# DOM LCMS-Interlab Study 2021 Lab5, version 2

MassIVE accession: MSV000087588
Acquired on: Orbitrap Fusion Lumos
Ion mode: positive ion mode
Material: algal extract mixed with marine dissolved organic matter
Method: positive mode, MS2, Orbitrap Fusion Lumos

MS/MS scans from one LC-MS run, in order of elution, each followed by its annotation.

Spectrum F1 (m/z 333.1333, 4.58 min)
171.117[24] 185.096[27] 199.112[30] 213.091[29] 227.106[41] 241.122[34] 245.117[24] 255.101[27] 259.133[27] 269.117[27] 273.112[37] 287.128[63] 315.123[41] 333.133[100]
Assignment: The ion is C18H21O6+.
Annotated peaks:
- 333.133 = C18H21O6+ (precursor)
- 315.123 = C18H19O5+ loss of H2O
- 287.128 = C17H19O4+ loss of CH2O2
- 273.112 = C16H17O4+ loss of C2H4O2
- 269.117 = C17H17O3+ loss of CH2O2 + H2O
- 259.133 = C16H19O3+ loss of C2H2O3
- 255.101 = C16H15O3+ loss of C2H6O3
- 245.117 = C15H17O3+ loss of C3H4O3
- 241.122 = C16H17O2+ loss of C2H4O4
- 227.106 = C15H15O2+ loss of C3H6O4
- 213.091 = C14H13O2+ loss of C4H8O4
- 199.112 = C14H15O+ loss of C4H6O5
- 185.096 = C13H13O+ loss of C5H8O5
- 171.117 = C13H15+ loss of C5H6O6

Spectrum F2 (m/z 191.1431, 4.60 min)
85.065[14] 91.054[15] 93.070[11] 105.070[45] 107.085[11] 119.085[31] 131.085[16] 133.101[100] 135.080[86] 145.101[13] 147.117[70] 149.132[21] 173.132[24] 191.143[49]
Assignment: The ion is C13H19O+.
Annotated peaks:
- 191.143 = C13H19O+ (precursor)
- 173.132 = C13H17+ loss of H2O
- 149.132 = C11H17+ loss of C2H2O
- 147.117 = C11H15+ loss of C2H4O
- 145.101 = C11H13+ loss of C2H6O
- 135.080 = C9H11O+ loss of C4H8
- 133.101 = C10H13+ loss of C3H6O
- 131.085 = C10H11+ loss of C3H8O
- 119.085 = C9H11+ loss of C4H8O
- 107.085 = C8H11+ loss of C5H8O
- 105.070 = C8H9+ loss of C5H10O
- 93.070 = C7H9+ loss of C6H10O
- 91.054 = C7H7+ loss of C6H12O
- 85.065 = C5H9O+ loss of C8H10

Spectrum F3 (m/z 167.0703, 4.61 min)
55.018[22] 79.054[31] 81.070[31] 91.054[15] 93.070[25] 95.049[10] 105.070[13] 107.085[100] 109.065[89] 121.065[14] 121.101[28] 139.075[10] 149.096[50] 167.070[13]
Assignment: The ion is C9H11O3+.
Annotated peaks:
- 167.070 = C9H11O3+ (precursor)
- 139.075 = C8H11O2+ loss of CO
- 121.065 = C8H9O+ loss of CH2O2
- 109.065 = C7H9O+ loss of C2H2O2
- 105.070 = C8H9+ loss of CH2O3
- 95.049 = C6H7O+ loss of C3H4O2
- 93.070 = C7H9+ loss of C2H2O3
- 91.054 = C7H7+ loss of C2H4O3
- 81.070 = C6H9+ loss of C3H2O3
- 79.054 = C6H7+ loss of C3H4O3
- 55.018 = C3H3O+ loss of C6H8O2

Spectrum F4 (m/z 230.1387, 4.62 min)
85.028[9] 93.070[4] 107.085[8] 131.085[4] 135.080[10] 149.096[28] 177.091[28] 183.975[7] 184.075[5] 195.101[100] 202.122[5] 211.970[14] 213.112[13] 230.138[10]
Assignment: Likely formula C11H16O4 ([M+NH4]+, ion C11H20NO4+).
Annotated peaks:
- 230.138 = C11H20NO4+ (precursor)
- 213.112 = C11H17O4+ loss of NH3
- 195.101 = C11H15O3+ loss of H2O + NH3
- 177.091 = C11H13O2+ loss of 2 H2O + NH3
- 149.096 = C10H13O+ loss of CH7NO3
- 135.080 = C9H11O+ loss of C2H9NO3
- 131.085 = C10H11+ loss of CH9NO4
- 107.085 = C8H11+ loss of C3H9NO4
- 93.070 = C7H9+ loss of C4H11NO4
- 85.028 = C4H5O2+ loss of C7H15NO2

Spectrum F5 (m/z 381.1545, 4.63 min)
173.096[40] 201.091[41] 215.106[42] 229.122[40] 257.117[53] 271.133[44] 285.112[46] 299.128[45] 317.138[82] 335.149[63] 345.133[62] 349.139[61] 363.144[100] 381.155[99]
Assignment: Likely formula C19H24O8 ([M+H]+, ion C19H25O8+).
Annotated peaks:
- 381.155 = C19H25O8+ (precursor)
- 363.144 = C19H23O7+ loss of H2O
- 345.133 = C19H21O6+ loss of 2 H2O
- 335.149 = C18H23O6+ loss of CH2O2
- 317.138 = C18H21O5+ loss of CH2O2 + H2O
- 299.128 = C18H19O4+ loss of CH6O4
- 285.112 = C17H17O4+ loss of C2H8O4
- 271.133 = C17H19O3+ loss of C2H6O5
- 257.117 = C16H17O3+ loss of C3H8O5
- 229.122 = C15H17O2+ loss of C4H8O6
- 215.106 = C14H15O2+ loss of C5H10O6
- 201.091 = C13H13O2+ loss of C6H12O6
- 173.096 = C12H13O+

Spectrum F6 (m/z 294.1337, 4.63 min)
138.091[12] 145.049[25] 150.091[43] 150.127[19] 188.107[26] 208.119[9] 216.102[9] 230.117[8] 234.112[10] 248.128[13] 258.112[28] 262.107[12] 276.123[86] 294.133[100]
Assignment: The ion is C15H20NO5+.
Annotated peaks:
- 294.133 = C15H20NO5+ (precursor)
- 276.123 = C15H18NO4+ loss of H2O
- 262.107 = C14H16NO4+ loss of CH4O
- 258.112 = C15H16NO3+ loss of 2 H2O
- 248.128 = C14H18NO3+ loss of CH2O2
- 234.112 = C13H16NO3+ loss of C2H4O2
- 230.117 = C14H16NO2+ loss of CH2O2 + H2O
- 216.102 = C13H14NO2+ loss of C2H6O3
- 188.107 = C12H14NO+ loss of C3H6O4
- 150.127 = C10H16N+ loss of C5H4O5
- 150.091 = C9H12NO+ loss of C6H8O4
- 145.049 = C6H9O4+ loss of C9H11NO
- 138.091 = C8H12NO+ loss of C7H8O4

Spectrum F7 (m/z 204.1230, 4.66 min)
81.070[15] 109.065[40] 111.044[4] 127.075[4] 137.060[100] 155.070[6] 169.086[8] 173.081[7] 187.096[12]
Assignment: The ion is C9H18NO4+.
Annotated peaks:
- 187.096 = C9H15O4+ loss of NH3
- 173.081 = C8H13O4+ loss of CH5N
- 169.086 = C9H13O3+ loss of H2O + NH3
- 155.070 = C8H11O3+ loss of CH7NO
- 137.060 = C8H9O2+ loss of CH9NO2
- 127.075 = C7H11O2+ loss of C2H7NO2
- 111.044 = C6H7O2+ loss of C3H11NO2
- 109.065 = C7H9O+ loss of C2H9NO3
- 81.070 = C6H9+ loss of C3H9NO4

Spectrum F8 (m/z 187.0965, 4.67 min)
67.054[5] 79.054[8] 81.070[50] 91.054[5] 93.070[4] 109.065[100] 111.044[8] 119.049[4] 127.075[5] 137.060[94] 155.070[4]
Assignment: The ion is C9H15O4+.
Annotated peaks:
- 137.060 = C8H9O2+ loss of CH6O2
- 127.075 = C7H11O2+ loss of C2H4O2
- 111.044 = C6H7O2+ loss of C3H8O2
- 109.065 = C7H9O+ loss of C2H6O3
- 91.054 = C7H7+ loss of C2H8O4
- 81.070 = C6H9+ loss of C3H6O4
- 79.054 = C6H7+ loss of C3H8O4
- 67.054 = C5H7+ loss of C4H8O4

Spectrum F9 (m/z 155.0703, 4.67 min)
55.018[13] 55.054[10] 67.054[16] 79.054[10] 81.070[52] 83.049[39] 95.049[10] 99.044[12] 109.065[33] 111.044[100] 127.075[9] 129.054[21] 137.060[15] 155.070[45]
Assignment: The ion is C8H11O3+.
Annotated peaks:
- 155.070 = C8H11O3+ (precursor)
- 137.060 = C8H9O2+ loss of H2O
- 129.054 = C6H9O3+ loss of C2H2
- 127.075 = C7H11O2+ loss of CO
- 111.044 = C6H7O2+ loss of C2H4O
- 109.065 = C7H9O+ loss of CH2O2
- 99.044 = C5H7O2+ loss of C3H4O
- 95.049 = C6H7O+ loss of C2H4O2
- 83.049 = C5H7O+ loss of C3H4O2
- 81.070 = C6H9+ loss of C2H2O3
- 79.054 = C6H7+ loss of C2H4O3
- 67.054 = C5H7+ loss of C3H4O3
- 55.054 = C4H7+ loss of C4H4O3
- 55.018 = C3H3O+ loss of C5H8O2

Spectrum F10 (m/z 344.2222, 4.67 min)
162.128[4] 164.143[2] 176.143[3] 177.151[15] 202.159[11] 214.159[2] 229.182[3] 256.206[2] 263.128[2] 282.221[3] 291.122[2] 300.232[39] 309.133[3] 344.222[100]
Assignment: The ion is C21H30NO3+.
Annotated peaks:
- 344.222 = C21H30NO3+ (precursor)
- 300.232 = C20H30NO+ loss of CO2
- 282.221 = C20H28N+ loss of CH2O3
- 256.206 = C18H26N+ loss of C3H4O3
- 214.159 = C15H20N+ loss of C6H10O3
- 202.159 = C14H20N+ loss of C7H10O3
- 177.151 = C12H19N+•
- 176.143 = C12H18N+ loss of C9H12O3
- 164.143 = C11H18N+ loss of C10H12O3
- 162.128 = C11H16N+ loss of C10H14O3

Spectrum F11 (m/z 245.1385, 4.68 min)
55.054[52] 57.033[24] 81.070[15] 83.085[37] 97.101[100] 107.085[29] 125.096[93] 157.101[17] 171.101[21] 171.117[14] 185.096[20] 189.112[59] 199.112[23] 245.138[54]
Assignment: The ion is C12H21O5+.
Annotated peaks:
- 245.138 = C12H21O5+ (precursor)
- 189.112 = C9H17O4+ loss of C3H4O
- 171.101 = C9H15O3+ loss of C3H6O2
- 125.096 = C8H13O+ loss of C4H8O4
- 107.085 = C8H11+ loss of C4H10O5
- 97.101 = C7H13+ loss of C5H8O5
- 83.085 = C6H11+ loss of C6H10O5
- 81.070 = C6H9+ loss of C6H12O5
- 57.033 = C3H5O+ loss of C9H16O4
- 55.054 = C4H7+ loss of C8H14O5

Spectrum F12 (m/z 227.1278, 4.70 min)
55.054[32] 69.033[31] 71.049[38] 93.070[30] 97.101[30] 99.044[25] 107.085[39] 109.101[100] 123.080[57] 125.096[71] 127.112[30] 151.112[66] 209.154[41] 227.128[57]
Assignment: The ion is C12H19O4+.
Annotated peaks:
- 227.128 = C12H19O4+ (precursor)
- 151.112 = C10H15O+ loss of C2H4O3
- 127.112 = C8H15O+ loss of C4H4O3
- 125.096 = C8H13O+ loss of C4H6O3
- 123.080 = C8H11O+ loss of C4H8O3
- 109.101 = C8H13+ loss of C4H6O4
- 107.085 = C8H11+ loss of C4H8O4
- 99.044 = C5H7O2+ loss of C7H12O2
- 97.101 = C7H13+ loss of C5H6O4
- 93.070 = C7H9+ loss of C5H10O4
- 71.049 = C4H7O+ loss of C8H12O3
- 69.033 = C4H5O+ loss of C8H14O3
- 55.054 = C4H7+ loss of C8H12O4

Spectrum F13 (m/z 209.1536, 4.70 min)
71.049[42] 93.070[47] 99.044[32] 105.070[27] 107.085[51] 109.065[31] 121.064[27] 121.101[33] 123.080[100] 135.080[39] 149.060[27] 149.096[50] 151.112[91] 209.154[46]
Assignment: The ion is C13H21O2+.
Annotated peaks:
- 209.154 = C13H21O2+ (precursor)
- 151.112 = C10H15O+ loss of C3H6O
- 149.096 = C10H13O+ loss of C3H8O
- 135.080 = C9H11O+ loss of C4H10O
- 123.080 = C8H11O+ loss of C5H10O
- 121.101 = C9H13+ loss of C4H8O2
- 121.064 = C8H9O+ loss of C5H12O
- 109.065 = C7H9O+ loss of C6H12O
- 107.085 = C8H11+ loss of C5H10O2
- 105.070 = C8H9+ loss of C5H12O2
- 99.044 = C5H7O2+ loss of C8H14
- 93.070 = C7H9+ loss of C6H12O2
- 71.049 = C4H7O+ loss of C9H14O

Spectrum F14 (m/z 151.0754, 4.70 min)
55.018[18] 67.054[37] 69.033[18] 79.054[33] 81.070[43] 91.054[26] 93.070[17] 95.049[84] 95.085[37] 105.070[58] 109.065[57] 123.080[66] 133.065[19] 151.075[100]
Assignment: The ion is C9H11O2+.
Annotated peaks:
- 151.075 = C9H11O2+ (precursor)
- 133.065 = C9H9O+ loss of H2O
- 123.080 = C8H11O+ loss of CO
- 109.065 = C7H9O+ loss of C2H2O
- 105.070 = C8H9+ loss of CH2O2
- 95.085 = C7H11+ loss of C2O2
- 95.049 = C6H7O+ loss of C3H4O
- 93.070 = C7H9+ loss of C2H2O2
- 91.054 = C7H7+ loss of C2H4O2
- 81.070 = C6H9+ loss of C3H2O2
- 79.054 = C6H7+ loss of C3H4O2
- 69.033 = C4H5O+ loss of C5H6O
- 67.054 = C5H7+ loss of C4H4O2
- 55.018 = C3H3O+ loss of C6H8O

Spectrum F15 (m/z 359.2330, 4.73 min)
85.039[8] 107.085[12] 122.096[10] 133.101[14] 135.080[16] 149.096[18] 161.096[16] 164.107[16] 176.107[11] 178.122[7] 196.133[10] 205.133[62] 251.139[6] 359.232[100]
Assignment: The ion is C21H31N2O3+.
Annotated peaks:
- 359.232 = C21H31N2O3+ (precursor)
- 251.139 = C13H19N2O3+ loss of C8H12
- 205.133 = C12H17N2O+ loss of C9H14O2
- 196.133 = C11H18NO2+ loss of C10H13NO
- 178.122 = C11H16NO+ loss of C10H15NO2
- 176.107 = C11H14NO+ loss of C10H17NO2
- 164.107 = C10H14NO+ loss of C11H17NO2
- 161.096 = C11H13O+ loss of C10H18N2O2
- 149.096 = C10H13O+
- 135.080 = C9H11O+
- 133.101 = C10H13+
- 122.096 = C8H12N+
- 107.085 = C8H11+
- 85.039 = C3H5N2O+

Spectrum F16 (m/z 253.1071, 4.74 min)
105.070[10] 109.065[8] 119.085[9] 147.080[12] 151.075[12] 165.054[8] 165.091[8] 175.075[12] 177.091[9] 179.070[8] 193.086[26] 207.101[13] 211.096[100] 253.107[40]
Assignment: The ion is C13H17O5+. May be an in-source fragment.
Annotated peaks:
- 253.107 = C13H17O5+ (precursor)
- 211.096 = C11H15O4+ loss of C2H2O
- 207.101 = C12H15O3+ loss of CH2O2
- 193.086 = C11H13O3+ loss of C2H4O2
- 179.070 = C10H11O3+ loss of C3H6O2
- 177.091 = C11H13O2+ loss of C2H4O3
- 175.075 = C11H11O2+ loss of C2H6O3
- 165.091 = C10H13O2+ loss of C3H4O3
- 165.054 = C9H9O3+ loss of C4H8O2
- 151.075 = C9H11O2+ loss of C4H6O3
- 147.080 = C10H11O+ loss of C3H6O4
- 119.085 = C9H11+ loss of C4H6O5
- 109.065 = C7H9O+ loss of C6H8O4
- 105.070 = C8H9+ loss of C5H8O5

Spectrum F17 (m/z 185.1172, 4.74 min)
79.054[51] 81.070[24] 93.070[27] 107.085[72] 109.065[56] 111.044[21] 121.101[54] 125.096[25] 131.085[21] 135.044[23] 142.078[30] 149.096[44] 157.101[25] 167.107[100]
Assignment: The ion is C10H17O3+.
Annotated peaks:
- 167.107 = C10H15O2+ loss of H2O
- 149.096 = C10H13O+ loss of 2 H2O
- 131.085 = C10H11+ loss of 3 H2O
- 125.096 = C8H13O+ loss of C2H4O2
- 121.101 = C9H13+ loss of CH2O2 + H2O
- 111.044 = C6H7O2+ loss of C4H10O
- 109.065 = C7H9O+ loss of C3H8O2
- 107.085 = C8H11+ loss of C2H6O3
- 93.070 = C7H9+ loss of C3H8O3
- 81.070 = C6H9+ loss of C4H8O3
- 79.054 = C6H7+ loss of C4H10O3

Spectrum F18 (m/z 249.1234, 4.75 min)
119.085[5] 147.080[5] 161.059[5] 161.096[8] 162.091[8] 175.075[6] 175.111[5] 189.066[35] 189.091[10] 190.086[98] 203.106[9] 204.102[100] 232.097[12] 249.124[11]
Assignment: Likely formula C13H16N2O3 ([M+H]+, ion C13H17N2O3+).
Possible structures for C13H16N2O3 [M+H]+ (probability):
- 2-(5-methoxy-1,3-dimethyl-2-oxoindol-3-yl)acetamide, COc1ccc2c(c1)C(C)(CC(N)=O)C(=O)N2C (0.30)
- other (0.70)
Annotated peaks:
- 249.124 = C13H17N2O3+ (precursor)
- 232.097 = C13H14NO3+ loss of NH3
- 204.102 = C12H14NO2+ loss of CH3NO
- 190.086 = C11H12NO2+ loss of C2H5NO
- 189.091 = C12H13O2+ loss of CH4N2O
- 189.066 = C10H9N2O2+ loss of C3H8O
- 175.111 = C12H15O+ loss of CH2N2O2
- 175.075 = C11H11O2+ loss of C2H6N2O
- 162.091 = C10H12NO+ loss of C3H5NO2
- 161.096 = C11H13O+ loss of C2H4N2O2
- 161.059 = C10H9O2+ loss of C3H8N2O
- 147.080 = C10H11O+ loss of C3H6N2O2
- 119.085 = C9H11+ loss of C4H6N2O3

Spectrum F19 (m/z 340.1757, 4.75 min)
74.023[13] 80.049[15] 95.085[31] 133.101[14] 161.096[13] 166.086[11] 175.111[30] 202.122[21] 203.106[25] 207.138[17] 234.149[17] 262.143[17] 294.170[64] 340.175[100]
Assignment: Likely formula C17H25NO6 ([M+H]+, ion C17H26NO6+).
Annotated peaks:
- 340.175 = C17H26NO6+ (precursor)
- 294.170 = C16H24NO4+ loss of CH2O2
- 262.143 = C15H20NO3+ loss of C2H6O3
- 234.149 = C14H20NO2+ loss of C3H6O4
- 207.138 = C13H19O2+ loss of C4H7NO4
- 203.106 = C13H15O2+ loss of C4H11NO4
- 202.122 = C13H16NO+ loss of C4H10O5
- 175.111 = C12H15O+ loss of C5H11NO5
- 166.086 = C9H12NO2+ loss of C8H14O4
- 161.096 = C11H13O+ loss of C6H13NO5
- 133.101 = C10H13+
- 95.085 = C7H11+
- 80.049 = C5H6N+
- 74.023 = C2H4NO2+

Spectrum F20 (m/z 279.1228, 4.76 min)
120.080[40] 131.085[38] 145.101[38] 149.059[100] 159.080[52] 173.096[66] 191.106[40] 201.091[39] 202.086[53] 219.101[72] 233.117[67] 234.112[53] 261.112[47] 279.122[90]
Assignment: Best formula C15H18O5 as [M+H]+; not identified further.
Annotated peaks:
- 279.122 = C15H19O5+ (precursor)
- 261.112 = C15H17O4+ loss of H2O
- 233.117 = C14H17O3+ loss of CH2O2
- 219.101 = C13H15O3+ loss of C2H4O2
- 201.091 = C13H13O2+ loss of C2H6O3
- 191.106 = C12H15O2+ loss of C3H4O3
- 173.096 = C12H13O+ loss of C3H6O4
- 159.080 = C11H11O+ loss of C4H8O4
- 149.059 = C9H9O2+ loss of C6H10O3
- 145.101 = C11H13+ loss of C4H6O5
- 131.085 = C10H11+ loss of C5H8O5

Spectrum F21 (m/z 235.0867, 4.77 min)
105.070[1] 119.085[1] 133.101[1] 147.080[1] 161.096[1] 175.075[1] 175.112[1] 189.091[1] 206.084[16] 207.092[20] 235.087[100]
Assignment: Likely formula C15H10N2O ([M+H]+, ion C15H11N2O+).
Annotated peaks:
- 235.087 = C15H11N2O+ (precursor)
- 207.092 = C14H11N2+ loss of CO
- 206.084 = C14H10N2+•

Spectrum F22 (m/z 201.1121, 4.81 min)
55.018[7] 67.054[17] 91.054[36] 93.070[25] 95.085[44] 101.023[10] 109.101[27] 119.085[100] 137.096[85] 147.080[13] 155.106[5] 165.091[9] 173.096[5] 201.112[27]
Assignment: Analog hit: Azelaic acid | O=C(O)CCCCCCCC(=O)O | [M+H]+ | delta +12.0000 | +C. So [M+H]+ of C10H16O4. Treat the relationship as a lead only.
Annotated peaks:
- 201.112 = C10H17O4+ (precursor)
- 165.091 = C10H13O2+ loss of 2 H2O
- 155.106 = C9H15O2+ loss of CH2O2
- 147.080 = C10H11O+ loss of 3 H2O
- 137.096 = C9H13O+ loss of CH2O2 + H2O
- 119.085 = C9H11+ loss of CH6O4
- 109.101 = C8H13+ loss of C2H4O4
- 95.085 = C7H11+ loss of C3H6O4
- 93.070 = C7H9+ loss of C3H8O4
- 91.054 = C7H7+ loss of C3H10O4
- 67.054 = C5H7+ loss of C5H10O4
- 55.018 = C3H3O+ loss of C7H14O3

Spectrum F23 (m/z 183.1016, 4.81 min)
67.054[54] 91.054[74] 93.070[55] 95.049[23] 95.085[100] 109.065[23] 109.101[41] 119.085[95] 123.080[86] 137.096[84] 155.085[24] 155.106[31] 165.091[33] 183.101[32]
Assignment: The ion is C10H15O3+.
Annotated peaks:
- 183.101 = C10H15O3+ (precursor)
- 165.091 = C10H13O2+ loss of H2O
- 155.106 = C9H15O2+ loss of CO
- 137.096 = C9H13O+ loss of CH2O2
- 123.080 = C8H11O+ loss of C2H4O2
- 119.085 = C9H11+ loss of CH2O2 + H2O
- 109.101 = C8H13+ loss of C2H2O3
- 109.065 = C7H9O+ loss of C3H6O2
- 95.085 = C7H11+ loss of C3H4O3
- 95.049 = C6H7O+ loss of C4H8O2
- 93.070 = C7H9+ loss of C3H6O3
- 91.054 = C7H7+ loss of C3H8O3
- 67.054 = C5H7+ loss of C5H8O3

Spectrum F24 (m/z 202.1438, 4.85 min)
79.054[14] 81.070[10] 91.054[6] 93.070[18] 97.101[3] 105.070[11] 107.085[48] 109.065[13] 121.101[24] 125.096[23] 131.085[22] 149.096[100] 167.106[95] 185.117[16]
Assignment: Likely formula C10H16O3 ([M+NH4]+, ion C10H20NO3+).
Possible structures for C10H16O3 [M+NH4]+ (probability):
- CC(=O)CCCCC1CCC(=O)O1 (in silico) (0.17)
- CC(=O)CCC1CC(=O)OC1(C)C (0.03)
- 6,6-dimethyl-5-(2-oxopropyl)oxan-2-one, CC(=O)CC1CCC(=O)OC1(C)C (0.03)
- other (0.77)
Annotated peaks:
- 185.117 = C10H17O3+ loss of NH3
- 167.106 = C10H15O2+ loss of H2O + NH3
- 149.096 = C10H13O+ loss of 2 H2O + NH3
- 131.085 = C10H11+ loss of H9NO3
- 125.096 = C8H13O+ loss of C2H7NO2
- 121.101 = C9H13+ loss of CH7NO3
- 109.065 = C7H9O+ loss of C3H11NO2
- 107.085 = C8H11+ loss of C2H9NO3
- 105.070 = C8H9+ loss of C2H11NO3
- 93.070 = C7H9+ loss of C3H11NO3
- 91.054 = C7H7+ loss of C3H13NO3
- 81.070 = C6H9+ loss of C4H11NO3
- 79.054 = C6H7+ loss of C4H13NO3

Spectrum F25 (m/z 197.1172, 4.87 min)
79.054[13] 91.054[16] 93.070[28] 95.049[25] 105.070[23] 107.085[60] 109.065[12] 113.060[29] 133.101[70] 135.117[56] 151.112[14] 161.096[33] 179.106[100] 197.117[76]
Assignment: Putatively Loliolide (C11H16O3, [M+H]+): CC1(C)CC(O)CC2(C)OC(=O)C=C12.
Annotated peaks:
- 197.117 = C11H17O3+ (precursor)
- 179.106 = C11H15O2+ loss of H2O
- 161.096 = C11H13O+ loss of 2 H2O
- 151.112 = C10H15O+ loss of CH2O2
- 135.117 = C10H15+ loss of CH2O3
- 133.101 = C10H13+ loss of CH2O2 + H2O
- 113.060 = C6H9O2+ loss of C5H8O
- 109.065 = C7H9O+ loss of C4H8O2
- 107.085 = C8H11+ loss of C3H6O3
- 105.070 = C8H9+ loss of C3H8O3
- 95.049 = C6H7O+ loss of C5H10O2
- 93.070 = C7H9+ loss of C4H8O3
- 91.054 = C7H7+ loss of C4H10O3
- 79.054 = C6H7+ loss of C5H10O3

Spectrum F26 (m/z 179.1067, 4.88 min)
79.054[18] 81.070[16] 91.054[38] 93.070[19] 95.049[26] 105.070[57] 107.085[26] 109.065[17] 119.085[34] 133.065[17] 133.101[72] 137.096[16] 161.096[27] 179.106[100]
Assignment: The ion is C11H15O2+.
Annotated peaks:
- 179.106 = C11H15O2+ (precursor)
- 161.096 = C11H13O+ loss of H2O
- 137.096 = C9H13O+ loss of C2H2O
- 133.101 = C10H13+ loss of CH2O2
- 133.065 = C9H9O+ loss of C2H6O
- 119.085 = C9H11+ loss of C2H4O2
- 109.065 = C7H9O+ loss of C4H6O
- 107.085 = C8H11+ loss of C3H4O2
- 105.070 = C8H9+ loss of C3H6O2
- 95.049 = C6H7O+ loss of C5H8O
- 93.070 = C7H9+ loss of C4H6O2
- 91.054 = C7H7+ loss of C4H8O2
- 81.070 = C6H9+ loss of C5H6O2
- 79.054 = C6H7+ loss of C5H8O2

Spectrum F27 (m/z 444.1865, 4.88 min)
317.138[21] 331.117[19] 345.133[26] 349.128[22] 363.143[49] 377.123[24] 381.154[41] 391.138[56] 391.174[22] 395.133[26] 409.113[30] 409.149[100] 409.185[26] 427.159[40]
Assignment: Likely formula C20H26O10 ([M+NH4]+, ion C20H30NO10+).
Annotated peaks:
- 427.159 = C20H27O10+ loss of NH3
- 409.149 = C20H25O9+ loss of H2O + NH3
- 395.133 = C19H23O9+ loss of CH7NO
- 391.138 = C20H23O8+ loss of 2 H2O + NH3
- 381.154 = C19H25O8+ loss of CH5NO2
- 377.123 = C19H21O8+ loss of CH9NO2
- 363.143 = C19H23O7+ loss of CH7NO3
- 349.128 = C18H21O7+ loss of C2H9NO3
- 345.133 = C19H21O6+ loss of CH9NO4
- 331.117 = C18H19O6+ loss of C2H11NO4
- 317.138 = C18H21O5+ loss of C2H9NO5

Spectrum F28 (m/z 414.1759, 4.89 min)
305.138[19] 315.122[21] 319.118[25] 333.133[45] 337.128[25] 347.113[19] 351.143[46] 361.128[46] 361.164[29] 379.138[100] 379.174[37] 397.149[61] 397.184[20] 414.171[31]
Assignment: Likely formula C19H24O9 ([M+NH4]+, ion C19H28NO9+).
Annotated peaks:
- 414.171 = C19H28NO9+ (precursor)
- 397.149 = C19H25O9+ loss of NH3
- 379.138 = C19H23O8+ loss of H2O + NH3
- 361.128 = C19H21O7+ loss of 2 H2O + NH3
- 351.143 = C18H23O7+ loss of CH5NO2
- 347.113 = C18H19O7+ loss of CH9NO2
- 337.128 = C17H21O7+ loss of C2H7NO2
- 333.133 = C18H21O6+ loss of CH7NO3
- 319.118 = C17H19O6+ loss of C2H9NO3
- 315.122 = C18H19O5+ loss of CH9NO4
- 305.138 = C17H21O5+ loss of C2H7NO4

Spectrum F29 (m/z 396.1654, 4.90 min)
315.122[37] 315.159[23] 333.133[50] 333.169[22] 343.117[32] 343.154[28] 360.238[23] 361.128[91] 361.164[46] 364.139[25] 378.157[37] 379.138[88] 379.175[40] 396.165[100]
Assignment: The ion is C19H26NO8+.
Annotated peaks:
- 396.165 = C19H26NO8+ (precursor)
- 379.138 = C19H23O8+ loss of NH3
- 364.139 = C18H22NO7+ loss of CH4O
- 361.128 = C19H21O7+ loss of H2O + NH3
- 343.117 = C19H19O6+ loss of 2 H2O + NH3
- 333.133 = C18H21O6+ loss of CH5NO2
- 315.122 = C18H19O5+ loss of CH7NO3

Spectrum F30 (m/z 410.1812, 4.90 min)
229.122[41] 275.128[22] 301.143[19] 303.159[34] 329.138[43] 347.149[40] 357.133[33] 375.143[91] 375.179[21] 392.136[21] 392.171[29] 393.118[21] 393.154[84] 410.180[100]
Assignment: The ion is C20H28NO8+.
Annotated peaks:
- 410.180 = C20H28NO8+ (precursor)
- 393.154 = C20H25O8+ loss of NH3
- 375.143 = C20H23O7+ loss of H2O + NH3
- 357.133 = C20H21O6+ loss of 2 H2O + NH3
- 347.149 = C19H23O6+ loss of CH5NO2
- 329.138 = C19H21O5+ loss of CH7NO3
- 303.159 = C18H23O4+ loss of C2H5NO4
- 301.143 = C18H21O4+ loss of C2H7NO4
- 275.128 = C16H19O4+ loss of C4H9NO4
- 229.122 = C15H17O2+ loss of C5H11NO6

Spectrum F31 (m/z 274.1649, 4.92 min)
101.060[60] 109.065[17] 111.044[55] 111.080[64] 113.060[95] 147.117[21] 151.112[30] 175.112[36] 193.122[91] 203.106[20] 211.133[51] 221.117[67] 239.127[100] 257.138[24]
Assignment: The ion is C13H24NO5+.
Annotated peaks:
- 257.138 = C13H21O5+ loss of NH3
- 239.127 = C13H19O4+ loss of H2O + NH3
- 221.117 = C13H17O3+ loss of 2 H2O + NH3
- 211.133 = C12H19O3+ loss of CH5NO2
- 203.106 = C13H15O2+ loss of H9NO3
- 193.122 = C12H17O2+ loss of CH7NO3
- 175.112 = C12H15O+ loss of CH9NO4
- 151.112 = C10H15O+ loss of C3H9NO4
- 147.117 = C11H15+ loss of C2H9NO5
- 113.060 = C6H9O2+ loss of C7H15NO3
- 111.080 = C7H11O+ loss of C6H13NO4
- 111.044 = C6H7O2+ loss of C7H17NO3
- 109.065 = C7H9O+ loss of C6H15NO4
- 101.060 = C5H9O2+ loss of C8H15NO3

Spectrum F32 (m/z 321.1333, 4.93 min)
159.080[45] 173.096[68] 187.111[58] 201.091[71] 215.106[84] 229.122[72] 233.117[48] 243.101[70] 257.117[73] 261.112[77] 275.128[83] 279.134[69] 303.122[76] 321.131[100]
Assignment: The ion is C17H21O6+.
Annotated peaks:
- 321.131 = C17H21O6+ (precursor)
- 303.122 = C17H19O5+ loss of H2O
- 275.128 = C16H19O4+ loss of CH2O2
- 261.112 = C15H17O4+ loss of C2H4O2
- 257.117 = C16H17O3+ loss of CH2O2 + H2O
- 243.101 = C15H15O3+ loss of C2H6O3
- 233.117 = C14H17O3+ loss of C3H4O3
- 229.122 = C15H17O2+ loss of C2H4O4
- 215.106 = C14H15O2+ loss of C3H6O4
- 201.091 = C13H13O2+ loss of C4H8O4
- 187.111 = C13H15O+ loss of C4H6O5
- 173.096 = C12H13O+ loss of C5H8O5
- 159.080 = C11H11O+ loss of C6H10O5

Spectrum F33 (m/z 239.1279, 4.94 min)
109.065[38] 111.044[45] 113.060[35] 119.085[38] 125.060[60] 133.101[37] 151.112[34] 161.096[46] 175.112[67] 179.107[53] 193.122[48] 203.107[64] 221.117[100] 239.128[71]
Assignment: The ion is C13H19O4+. Co-elutes with F31, which gives this ion as a fragment: possibly formed in the source.
Annotated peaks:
- 239.128 = C13H19O4+ (precursor)
- 221.117 = C13H17O3+ loss of H2O
- 203.107 = C13H15O2+ loss of 2 H2O
- 193.122 = C12H17O2+ loss of CH2O2
- 179.107 = C11H15O2+ loss of C2H4O2
- 175.112 = C12H15O+ loss of CH2O2 + H2O
- 161.096 = C11H13O+ loss of C2H6O3
- 151.112 = C10H15O+ loss of C3H4O3
- 133.101 = C10H13+ loss of C3H6O4
- 125.060 = C7H9O2+ loss of C6H10O2
- 119.085 = C9H11+ loss of C4H8O4
- 113.060 = C6H9O2+ loss of C7H10O2
- 111.044 = C6H7O2+ loss of C7H12O2
- 109.065 = C7H9O+ loss of C6H10O3
